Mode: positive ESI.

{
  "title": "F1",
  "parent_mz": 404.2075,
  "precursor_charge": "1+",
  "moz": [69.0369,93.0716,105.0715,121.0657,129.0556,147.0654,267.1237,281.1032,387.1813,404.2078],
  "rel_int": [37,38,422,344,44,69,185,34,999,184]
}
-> C22H30NO6+; most likely C22H26O6 as [M+NH4]+. No structure assigned. Confidence 0.99. Retention 35 s.
Fragment ions: 121.0657 = C8H9O+ | 129.0556 = C6H9O3+ | 147.0654 = C6H11O4+ | 267.1237 = C14H19O5+ | 387.1813 = C22H27O6+ loss of NH3 | 404.2078 = C22H30NO6+ precursor
Candidates for C22H26O6 [M+NH4]+, with the chance of each: 0.47 Cc1ccc(C2OC3COC(c4ccc(C)cc4)OC3C(C(O)CO)O2)cc1 | 0.06 Cc1cccc(C2OC3COC(c4cccc(C)c4)OC3C(C(O)CO)O2)c1 | 0.05 Cc1ccccc1C1OC2COC(c3ccccc3C)OC2C(C(O)CO)O1 | 0.04 Cc1ccc(C2OCC(C3OC(c4ccc(C)cc4)OC3C(O)CO)O2)cc1 | 0.38 something else

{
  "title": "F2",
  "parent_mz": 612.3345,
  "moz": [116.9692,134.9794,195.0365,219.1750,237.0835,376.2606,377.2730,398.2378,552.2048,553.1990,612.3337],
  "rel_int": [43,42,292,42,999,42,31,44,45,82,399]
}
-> No confident match or formula. Retention 39 s.

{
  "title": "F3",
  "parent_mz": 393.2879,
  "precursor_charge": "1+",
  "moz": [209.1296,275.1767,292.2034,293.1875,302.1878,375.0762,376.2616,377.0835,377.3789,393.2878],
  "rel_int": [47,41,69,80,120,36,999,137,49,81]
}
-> The ion is C21H37N4O3+. Class: Benzene and substituted derivatives. Confidence 0.97. Retention 40 s.
Fragment ions: 209.1296 = C11H17N2O2+ | 275.1767 = C16H23N2O2+ | 292.2034 = C16H26N3O2+ | 293.1875 = C16H25N2O3+ | 302.1878 = C19H26O3+• | 376.2616 = C21H34N3O3+ loss of NH3 | 393.2878 = C21H37N4O3+ precursor

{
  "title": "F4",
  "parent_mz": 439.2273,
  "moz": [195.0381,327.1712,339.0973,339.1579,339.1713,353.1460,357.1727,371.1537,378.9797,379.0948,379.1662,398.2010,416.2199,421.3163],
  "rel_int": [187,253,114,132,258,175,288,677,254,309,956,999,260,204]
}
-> Unknown. Retention 47 s.

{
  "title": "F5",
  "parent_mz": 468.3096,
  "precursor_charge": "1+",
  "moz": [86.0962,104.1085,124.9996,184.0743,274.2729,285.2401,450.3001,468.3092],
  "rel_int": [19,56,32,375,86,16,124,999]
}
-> Lipid: LPC 14:0 (C22H46NO7P, [M+H]+). Retention 71 s.
Fragment ions: 86.0962 = C5H12N+ | 124.9996 = C2H6O4P+ | 184.0743 = C5H15NO4P+ | 450.3001 = C22H45NO6P+ loss of H2O | 468.3092 = C22H47NO7P+ precursor

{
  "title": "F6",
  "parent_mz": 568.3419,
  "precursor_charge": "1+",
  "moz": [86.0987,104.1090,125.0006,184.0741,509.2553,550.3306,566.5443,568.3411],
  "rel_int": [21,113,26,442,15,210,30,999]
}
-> C30H50NO7P, seen as [M+H]+: LPC 22:6. Double-bond position and branching are not determined. Belongs to lysophosphatidylcholine. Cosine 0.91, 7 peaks. Retention 78 s.
Fragment ions: 125.0006 = C2H6O4P+ | 184.0741 = C5H15NO4P+ | 550.3306 = C30H49NO6P+ loss of H2O | 568.3411 = C30H51NO7P+ precursor

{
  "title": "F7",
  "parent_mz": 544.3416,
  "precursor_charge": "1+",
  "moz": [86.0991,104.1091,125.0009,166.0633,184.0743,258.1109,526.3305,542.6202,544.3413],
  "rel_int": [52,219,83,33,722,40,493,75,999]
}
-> The ion is C28H51NO7P+. Class: Glycerophospholipids. Confidence 1.00. Retention 80 s.
Fragment ions: 125.0009 = C2H6O4P+ | 166.0633 = C5H13NO3P+ | 184.0743 = C5H15NO4P+ | 258.1109 = C8H21NO6P+ | 526.3305 = C28H49NO6P+ loss of H2O | 544.3413 = C28H51NO7P+ precursor

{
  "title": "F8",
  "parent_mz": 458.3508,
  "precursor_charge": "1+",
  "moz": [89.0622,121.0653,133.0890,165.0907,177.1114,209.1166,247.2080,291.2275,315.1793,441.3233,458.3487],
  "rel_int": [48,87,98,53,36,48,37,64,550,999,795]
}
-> C25H48NO6+; most likely C25H44O6 as [M+NH4]+. No structure assigned. Class: Benzene and substituted derivatives. Confidence 0.99. Retention 95 s.
Fragment ions: 121.0653 = C8H9O+ | 165.0907 = C10H13O2+ | 209.1166 = C12H17O3+ | 315.1793 = C16H27O6+ | 441.3233 = C25H45O6+ loss of NH3 | 458.3487 = C25H48NO6+ precursor
Candidates for C25H44O6 [M+NH4]+, with the chance of each: 0.50 CCCCCCC(C)(C)c1ccc(OCCOCCOCCOCCOCCO)cc1 | 0.06 CCCCCCCCCc1ccc(OCCOCCOCCOCCOCCO)cc1 | 0.04 CCC(C)CCC(CC)c1ccc(OCCOCCOCCOCCOCCO)cc1 | 0.04 CCCCCC(C)(CC)c1ccc(OCCOCCOCCOCCOCCO)cc1 | 0.36 something else

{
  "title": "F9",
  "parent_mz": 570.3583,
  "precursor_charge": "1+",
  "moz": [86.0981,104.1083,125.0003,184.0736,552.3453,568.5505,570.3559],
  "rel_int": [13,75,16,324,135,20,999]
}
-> Fragments are those of a lysophosphatidylcholine. Mass fits LPC 22:5, C30H52NO7P, as [M+H]+. Retention 97 s.
Fragment ions: 104.1083 = C5H14NO+ | 125.0003 = C2H6O4P+ | 184.0736 = C5H15NO4P+ | 552.3453 = C30H51NO6P+ loss of H2O | 570.3559 = C30H53NO7P+ precursor

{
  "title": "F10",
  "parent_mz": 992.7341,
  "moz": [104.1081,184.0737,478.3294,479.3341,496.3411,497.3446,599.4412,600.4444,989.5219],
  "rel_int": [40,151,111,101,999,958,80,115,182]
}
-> Not annotated. Retention 99 s.

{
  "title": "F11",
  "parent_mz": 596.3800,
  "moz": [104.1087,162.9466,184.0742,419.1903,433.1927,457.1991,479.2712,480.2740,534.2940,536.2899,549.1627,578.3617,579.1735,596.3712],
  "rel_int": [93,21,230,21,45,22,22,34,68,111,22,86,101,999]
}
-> Unassigned. Retention 104 s.

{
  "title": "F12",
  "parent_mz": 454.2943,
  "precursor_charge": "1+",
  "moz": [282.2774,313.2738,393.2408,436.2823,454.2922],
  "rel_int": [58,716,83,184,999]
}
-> LPE 16:0, C21H44NO7P, [M+H]+; lysophosphatidylethanolamine by its class-specific fragments. Retention 105 s.
Fragment ions: 313.2738 = C19H37O3+ | 393.2408 = C19H38O6P+ loss of C2H7NO | 436.2823 = C21H43NO6P+ loss of H2O | 454.2922 = C21H45NO7P+ precursor

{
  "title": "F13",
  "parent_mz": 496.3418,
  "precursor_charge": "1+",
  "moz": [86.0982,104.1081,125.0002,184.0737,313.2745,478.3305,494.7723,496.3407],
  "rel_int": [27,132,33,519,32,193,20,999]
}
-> Level 3: LPC 16:0 | C24H50NO7P | [M+H]+. Branching and the place of the chain on the backbone are not determined. Retention 106 s.
Fragment ions: 104.1081 = C5H14NO+ | 125.0002 = C2H6O4P+ | 184.0737 = C5H15NO4P+ | 313.2745 = C19H37O3+ | 478.3305 = C24H49NO6P+ loss of H2O | 496.3407 = C24H51NO7P+ precursor

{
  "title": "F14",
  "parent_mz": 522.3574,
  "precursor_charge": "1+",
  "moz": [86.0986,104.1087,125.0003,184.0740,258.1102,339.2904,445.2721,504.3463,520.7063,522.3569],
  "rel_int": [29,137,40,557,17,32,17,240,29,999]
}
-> [M+H]+ of LPC 18:1, C26H52NO7P (rule-based lipid annotation). Retention 108 s.
Fragment ions: 125.0003 = C2H6O4P+ | 184.0740 = C5H15NO4P+ | 339.2904 = C21H39O3+ | 504.3463 = C26H51NO6P+ loss of H2O | 522.3569 = C26H53NO7P+ precursor

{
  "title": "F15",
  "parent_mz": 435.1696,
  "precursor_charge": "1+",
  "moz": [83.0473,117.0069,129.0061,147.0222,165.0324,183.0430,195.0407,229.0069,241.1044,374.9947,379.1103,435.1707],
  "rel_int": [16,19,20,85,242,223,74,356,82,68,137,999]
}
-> C19H33O7P2+; most likely C19H32O7P2 as [M+H]+. No structure assigned. Class: Benzene and substituted derivatives. Confidence 0.91. Retention 110 s.
Fragment ions: 165.0324 = C5H10O4P+ | 379.1103 = C15H25O7P2+ loss of C4H8 | 435.1707 = C19H33O7P2+ precursor
Candidates for C19H32O7P2 [M+H]+, with the chance of each: 0.20 CC(C)(C)c1ccc(OP2OCC(CO)(COP(O)O)CO2)c(C(C)(C)C)c1 (in silico) | 0.80 something else

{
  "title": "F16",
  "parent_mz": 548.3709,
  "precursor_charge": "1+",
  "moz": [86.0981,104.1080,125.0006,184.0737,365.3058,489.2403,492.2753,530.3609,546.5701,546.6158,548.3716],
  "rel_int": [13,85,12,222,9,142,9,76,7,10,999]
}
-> Lipid: LPC 20:2 (C28H54NO7P, [M+H]+). Double-bond position and branching are not determined. Retention 121 s.
Fragment ions: 104.1080 = C5H14NO+ | 125.0006 = C2H6O4P+ | 184.0737 = C5H15NO4P+ | 365.3058 = C23H41O3+ | 530.3609 = C28H53NO6P+ loss of H2O | 548.3716 = C28H55NO7P+ precursor

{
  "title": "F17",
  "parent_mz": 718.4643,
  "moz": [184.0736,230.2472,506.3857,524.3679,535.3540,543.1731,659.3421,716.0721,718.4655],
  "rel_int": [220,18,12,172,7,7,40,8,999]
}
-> No annotation. Retention 127 s.

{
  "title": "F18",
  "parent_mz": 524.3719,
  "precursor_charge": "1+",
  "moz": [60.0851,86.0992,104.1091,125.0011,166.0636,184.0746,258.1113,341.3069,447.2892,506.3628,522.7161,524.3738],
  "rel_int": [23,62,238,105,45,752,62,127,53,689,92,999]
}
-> LPC 18:0, C26H54NO7P, [M+H]+ (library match). Branching and the place of the chain on the backbone are not determined. (lysophosphatidylcholine). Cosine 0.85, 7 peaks. Retention 141 s.
Fragment ions: 125.0011 = C2H6O4P+ | 166.0636 = C5H13NO3P+ | 184.0746 = C5H15NO4P+ | 258.1113 = C8H21NO6P+ | 341.3069 = C21H41O3+ | 447.2892 = C23H44O6P+ loss of C3H11NO | 506.3628 = C26H53NO6P+ loss of H2O | 524.3738 = C26H55NO7P+ precursor

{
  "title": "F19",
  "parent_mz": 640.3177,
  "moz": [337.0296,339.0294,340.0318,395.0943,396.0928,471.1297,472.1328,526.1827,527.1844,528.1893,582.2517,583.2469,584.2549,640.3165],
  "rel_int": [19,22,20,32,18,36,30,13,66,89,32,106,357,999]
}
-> Unassigned. Retention 164 s.

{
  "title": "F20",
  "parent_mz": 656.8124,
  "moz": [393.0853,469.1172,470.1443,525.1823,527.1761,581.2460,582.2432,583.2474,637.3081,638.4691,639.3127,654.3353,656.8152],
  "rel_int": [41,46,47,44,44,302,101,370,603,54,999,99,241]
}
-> No confident match or formula. Retention 164 s.

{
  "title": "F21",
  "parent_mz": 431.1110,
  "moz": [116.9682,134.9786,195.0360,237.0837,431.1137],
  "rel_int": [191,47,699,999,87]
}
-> Unassigned. Retention 168 s.

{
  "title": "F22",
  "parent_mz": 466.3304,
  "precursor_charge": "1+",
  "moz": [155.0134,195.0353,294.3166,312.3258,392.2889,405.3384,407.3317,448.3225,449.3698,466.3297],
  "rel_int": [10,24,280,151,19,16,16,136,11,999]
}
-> C23H49NO6P+; most likely C23H48NO6P as [M+H]+. No structure assigned. Class: Glycerophospholipids. Confidence 0.97. Retention 177 s.
Fragment ions: 294.3166 = C20H40N+ | 312.3258 = C20H42NO+ | 407.3317 = C22H48O4P+ loss of CHNO2 | 448.3225 = C23H47NO5P+ loss of H2O | 466.3297 = C23H49NO6P+ precursor

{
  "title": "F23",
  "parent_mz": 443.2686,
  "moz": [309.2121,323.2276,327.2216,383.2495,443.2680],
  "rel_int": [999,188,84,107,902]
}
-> Not annotated. Retention 192 s.

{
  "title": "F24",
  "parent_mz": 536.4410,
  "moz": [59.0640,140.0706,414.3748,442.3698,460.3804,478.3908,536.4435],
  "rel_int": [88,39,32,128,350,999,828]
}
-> Unassigned. Retention 199 s.

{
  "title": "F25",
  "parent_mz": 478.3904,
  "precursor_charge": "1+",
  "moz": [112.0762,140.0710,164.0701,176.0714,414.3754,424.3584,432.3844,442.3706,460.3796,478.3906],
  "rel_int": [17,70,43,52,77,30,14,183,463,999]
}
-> The ion is C29H52NO4+. Confidence 0.99. Retention 203 s.
Fragment ions: 140.0710 = C7H10NO2+ | 164.0701 = C9H10NO2+ | 176.0714 = C10H10NO2+ | 414.3754 = C28H48NO+ loss of CH2O2 + H2O | 424.3584 = C29H46NO+ loss of 3 H2O | 442.3706 = C29H48NO2+ loss of 2 H2O | 460.3796 = C29H50NO3+ loss of H2O | 478.3906 = C29H52NO4+ precursor

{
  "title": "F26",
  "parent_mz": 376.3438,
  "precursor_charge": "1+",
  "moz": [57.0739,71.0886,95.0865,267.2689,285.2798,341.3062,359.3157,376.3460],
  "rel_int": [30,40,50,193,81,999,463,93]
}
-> C21H46NO4+; most likely C21H42O4 as [M+NH4]+. No structure assigned. Class: Glycerolipids. Confidence 1.00. Retention 221 s.
Fragment ions: 95.0865 = C7H11+ | 267.2689 = C18H35O+ | 285.2798 = C18H37O2+ loss of C3H9NO2 | 341.3062 = C21H41O3+ loss of H2O + NH3 | 359.3157 = C21H43O4+ loss of NH3 | 376.3460 = C21H46NO4+ precursor

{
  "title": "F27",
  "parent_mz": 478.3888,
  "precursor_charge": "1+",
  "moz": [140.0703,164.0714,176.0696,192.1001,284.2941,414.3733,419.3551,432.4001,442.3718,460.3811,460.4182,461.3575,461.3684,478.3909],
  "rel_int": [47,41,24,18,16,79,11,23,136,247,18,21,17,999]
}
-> The ion is C29H52NO4+. Confidence 0.99. Retention 226 s.
Fragment ions: 140.0703 = C7H10NO2+ | 164.0714 = C9H10NO2+ | 284.2941 = C18H38NO+ | 414.3733 = C28H48NO+ loss of CH2O2 + H2O | 419.3551 = C27H47O3+ loss of C2H5NO | 442.3718 = C29H48NO2+ loss of 2 H2O | 460.3811 = C29H50NO3+ loss of H2O | 478.3909 = C29H52NO4+ precursor

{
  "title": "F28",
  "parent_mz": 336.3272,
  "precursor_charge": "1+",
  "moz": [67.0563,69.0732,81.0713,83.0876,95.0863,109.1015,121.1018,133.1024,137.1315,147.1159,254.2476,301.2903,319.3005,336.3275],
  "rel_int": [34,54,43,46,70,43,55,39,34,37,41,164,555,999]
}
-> The ion is C22H42NO+. Confidence 0.99. Retention 228 s.
Fragment ions: 95.0863 = C7H11+ | 109.1015 = C8H13+ | 121.1018 = C9H13+ | 133.1024 = C10H13+ | 254.2476 = C16H32NO+ loss of C6H10 | 301.2903 = C22H37+ loss of H2O + NH3 | 319.3005 = C22H39O+ loss of NH3 | 336.3275 = C22H42NO+ precursor

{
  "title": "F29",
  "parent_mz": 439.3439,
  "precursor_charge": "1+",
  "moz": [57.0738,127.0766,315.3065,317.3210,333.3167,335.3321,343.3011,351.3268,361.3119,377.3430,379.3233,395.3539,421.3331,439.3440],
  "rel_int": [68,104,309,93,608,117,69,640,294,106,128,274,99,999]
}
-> C26H47O5+; most likely C26H46O5 as [M+H]+. No structure assigned. Confidence 0.93. Retention 239 s.
Fragment ions: 127.0766 = C7H11O2+ | 315.3065 = C23H39+ | 317.3210 = C23H41+ | 333.3167 = C23H41O+ | 335.3321 = C23H43O+ | 343.3011 = C24H39O+ loss of C2H8O4 | 351.3268 = C23H43O2+ loss of C3H4O3 | 361.3119 = C24H41O2+ loss of C2H6O3 | 377.3430 = C25H45O2+ loss of CH2O3 | 379.3233 = C24H43O3+ loss of C2H4O2 | 395.3539 = C25H47O3+ loss of CO2 | 421.3331 = C26H45O4+ loss of H2O | 439.3440 = C26H47O5+ precursor
Candidates for C26H46O5 [M+H]+, with the chance of each: 0.46 CCCCCCCCCCCCCCCCCC=C1CC(CO)(COC(C)=O)OC1=O | 0.54 something else

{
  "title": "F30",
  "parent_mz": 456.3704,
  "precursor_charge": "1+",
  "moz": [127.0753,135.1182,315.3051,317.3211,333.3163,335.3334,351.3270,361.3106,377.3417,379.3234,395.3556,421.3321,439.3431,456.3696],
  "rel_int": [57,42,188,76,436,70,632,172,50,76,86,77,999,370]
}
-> C26H50NO5+; most likely C26H46O5 as [M+NH4]+. No structure assigned. Class: Fatty Acyls. Confidence 0.99. Retention 240 s.
Fragment ions: 127.0753 = C7H11O2+ | 135.1182 = C10H15+ | 315.3051 = C23H39+ | 317.3211 = C23H41+ | 333.3163 = C23H41O+ | 335.3334 = C23H43O+ | 351.3270 = C23H43O2+ | 361.3106 = C24H41O2+ loss of C2H9NO3 | 377.3417 = C25H45O2+ loss of CH5NO3 | 379.3234 = C24H43O3+ loss of C2H7NO2 | 421.3321 = C26H45O4+ loss of H2O + NH3 | 439.3431 = C26H47O5+ loss of NH3 | 456.3696 = C26H50NO5+ precursor
Candidates for C26H46O5 [M+NH4]+, with the chance of each: 0.46 CCCCCCCCCCCCCCCCCC=C1CC(CO)(COC(C)=O)OC1=O | 0.54 something else

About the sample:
Species named by the depositors: Homo sapiens/Rattus norvegicus
Sample: method: QTOF positive mode
Study: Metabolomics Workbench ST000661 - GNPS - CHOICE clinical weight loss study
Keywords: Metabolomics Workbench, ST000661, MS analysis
